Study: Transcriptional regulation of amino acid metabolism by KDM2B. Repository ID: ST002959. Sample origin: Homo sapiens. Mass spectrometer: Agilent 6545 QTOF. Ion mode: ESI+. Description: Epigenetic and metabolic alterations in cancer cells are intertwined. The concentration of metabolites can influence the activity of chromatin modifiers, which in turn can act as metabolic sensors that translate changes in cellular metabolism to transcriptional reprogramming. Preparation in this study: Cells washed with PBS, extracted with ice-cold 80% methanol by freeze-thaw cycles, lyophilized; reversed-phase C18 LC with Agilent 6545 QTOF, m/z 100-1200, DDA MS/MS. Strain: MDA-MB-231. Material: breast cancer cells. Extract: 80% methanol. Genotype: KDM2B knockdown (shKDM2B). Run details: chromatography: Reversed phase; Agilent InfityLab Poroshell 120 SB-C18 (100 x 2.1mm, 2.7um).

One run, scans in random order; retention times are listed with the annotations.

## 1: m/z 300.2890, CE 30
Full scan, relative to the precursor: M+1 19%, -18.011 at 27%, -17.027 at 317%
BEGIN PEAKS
1) 57.071 862 = C4H9+
2) 69.071 506 = C5H9+
3) 71.086 758 = C5H11+
4) 81.071 661 = C6H9+
5) 83.086 830 = C6H11+
6) 85.102 375 = C6H13+
7) 89.060 628
8) 95.086 999 = C7H11+
9) 97.102 630 = C7H13+
10) 109.101 708 = C8H13+ (loss of C10H25NO2)
11) 111.118 382 = C8H15+ (loss of C10H23NO2)
12) 123.117 453 = C9H15+ (loss of C9H23NO2)
13) 133.086 390
14) 247.241 516
END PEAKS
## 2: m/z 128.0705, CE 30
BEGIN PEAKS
1) 55.055 192 = C4H7+ (loss of C2H3NO2)
2) 64.962 162
3) 72.974 188
4) 82.066 825 = C5H8N+ (loss of CH2O2)
5) 83.086 380
6) 100.076 321 = C5H10NO+ (loss of CO)
7) 128.071 999 = C6H10NO2+ precursor
END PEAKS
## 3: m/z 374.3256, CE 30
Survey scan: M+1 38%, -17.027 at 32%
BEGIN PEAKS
1) 57.071 328 = C4H9+
2) 58.066 26
3) 69.071 92 = C5H9+
4) 69.935 107
5) 71.086 37
6) 83.086 28
7) 95.086 26
8) 97.103 29
9) 99.118 36
10) 109.032 162
11) 125.028 43
12) 145.123 27
13) 213.185 999 = C13H25O2+ (loss of C8H19NO2)
14) 214.190 63
END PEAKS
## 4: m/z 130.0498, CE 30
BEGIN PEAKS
1) 70.942 18
2) 84.045 999 = C4H6NO+ (loss of CH2O2)
3) 84.960 79
4) 86.007 117
5) 102.969 21
6) 130.051 217 = C5H8NO3+ precursor
END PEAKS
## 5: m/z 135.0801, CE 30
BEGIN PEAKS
1) 53.039 226 = C4H5+ (loss of C5H6O)
2) 55.935 337
3) 84.960 717
4) 91.055 451 = C7H7+ (loss of C2H4O)
5) 107.049 999 = C7H7O+ (loss of C2H4)
6) 135.080 640 = C9H11O+ precursor
END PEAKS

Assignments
1 (300.2890): Composition C18H38NO2+; not identified further. Likely class: Fatty Acyls. Retention time: 1102 s.
Chance of each structure for C18H37NO2 [M+H]+: 6-hydroxyoctadecanamide, CCCCCCCCCCCCC(O)CCCCC(N)=O: 0.05; 7-hydroxyoctadecanamide, CCCCCCCCCCCC(O)CCCCCC(N)=O: 0.04; 3-hydroxyoctadecanamide, CCCCCCCCCCCCCCCC(O)CC(N)=O (in silico): 0.04; 4-hydroxyoctadecanamide, CCCCCCCCCCCCCCC(O)CCC(N)=O: 0.03; not listed: 0.84
2 (128.0705): Composition C6H10NO2+; not identified further. Retention time: 1346 s.
Chance of each structure: O=C(O)C1=NCCCC1 as [M+H]+: 0.17; Isoguvacine, O=C(O)C1=CCNCC1 as [M+H]+: 0.07; O=C(O)C1CCC(O)CN1 as [M+H-H2O]+: 0.04; 4-Methylene-proline, C=C1CNC(C(=O)O)C1 as [M+H]+: 0.04; not listed: 0.68
3 (374.3256): Ion C21H44NO4+, likely [M+NH4]+ of C21H40O4; structure open. Retention time: 1111 s.
Chance of each structure for C21H40O4 [M+NH4]+: CCCCC(CC)C(=O)OCC(C)(C)COC(=O)C(CC)CCCC: 0.24; 1-(2-ethylhexanoyloxy)pentyl 2-ethylhexanoate, CCCCC(OC(=O)C(CC)CCCC)OC(=O)C(CC)CCCC: 0.05; CCCC(CCC)C(=O)OCC(C)(C)COC(=O)C(CCC)CCC (in silico): 0.03; not listed: 0.68
4 (130.0498): Composition C5H8NO3+; not identified further. Retention time: 1272 s.
Chance of each structure: glutamic acid, NC(CCC(=O)O)C(=O)O as [M+H-H2O]+: 0.30; Pyroglutamic acid, O=C1CCC(C(=O)O)N1 as [M+H]+: 0.18; 4-hydroxy-2,3-dihydro-1H-pyrrole-2-carboxylic acid, O=C(O)C1CC(O)=CN1 as [M+H]+: 0.06; 1-formylazetidine-2-carboxylic acid, O=CN1CCC1C(=O)O as [M+H]+: 0.03; not listed: 0.43
5 (135.0801): Composition C9H11O+; not identified further. Estimated probability 0.99. Retention time: 1270 s.
